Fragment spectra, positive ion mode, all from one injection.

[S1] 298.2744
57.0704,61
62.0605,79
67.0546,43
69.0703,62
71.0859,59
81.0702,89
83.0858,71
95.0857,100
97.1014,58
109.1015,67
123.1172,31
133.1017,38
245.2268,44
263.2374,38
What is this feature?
[M+H]+ of NAE 16:1, C18H35NO2 (rule-based lipid annotation). RT = 5.3 min.
Peaks:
  263.2374 = C18H31O+ (H2O + NH3 lost)
  245.2268 = C18H29+ (2 H2O + NH3 lost)
  133.1017 = C10H13+
  123.1172 = C9H15+
  109.1015 = C8H13+
  97.1014 = C7H13+
  95.0857 = C7H11+
  83.0858 = C6H11+
  81.0702 = C6H9+
  71.0859 = C5H11+
  69.0703 = C5H9+
  67.0546 = C5H7+
  62.0605 = C2H8NO+
  57.0704 = C4H9+

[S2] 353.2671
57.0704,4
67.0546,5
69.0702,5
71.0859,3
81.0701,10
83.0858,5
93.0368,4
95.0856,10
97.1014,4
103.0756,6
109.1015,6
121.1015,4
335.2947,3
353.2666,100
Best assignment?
Ion C19H38NaO4+, likely [M+Na]+ of C19H38O4; structure open. This ion alone may not settle the call. RT = 5.3 min.
Peaks:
  353.2666 = C19H38NaO4+ (precursor)
  121.1015 = C9H13+
  109.1015 = C8H13+
  103.0756 = C5H11O2+
  97.1014 = C7H13+
  95.0856 = C7H11+
  83.0858 = C6H11+
  81.0701 = C6H9+
  71.0859 = C5H11+
  69.0702 = C5H9+
  67.0546 = C5H7+
  57.0704 = C4H9+

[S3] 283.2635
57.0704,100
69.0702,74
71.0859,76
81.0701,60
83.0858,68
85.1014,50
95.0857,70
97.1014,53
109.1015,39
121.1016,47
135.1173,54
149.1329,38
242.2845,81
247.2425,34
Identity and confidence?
Composition C18H35O2+; not identified further. Class: Fatty Acyls. RT = 5.3 min.
Peaks:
  247.2425 = C18H31+ (2 H2O lost)
  149.1329 = C11H17+
  135.1173 = C10H15+
  121.1016 = C9H13+
  109.1015 = C8H13+
  97.1014 = C7H13+
  95.0857 = C7H11+
  85.1014 = C6H13+
  83.0858 = C6H11+
  81.0701 = C6H9+
  71.0859 = C5H11+
  69.0702 = C5H9+
  57.0704 = C4H9+

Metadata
Organism: Mus musculus
Acquired on: Q Exactive
Material: blood plasma
Time: 10 weeks
Project: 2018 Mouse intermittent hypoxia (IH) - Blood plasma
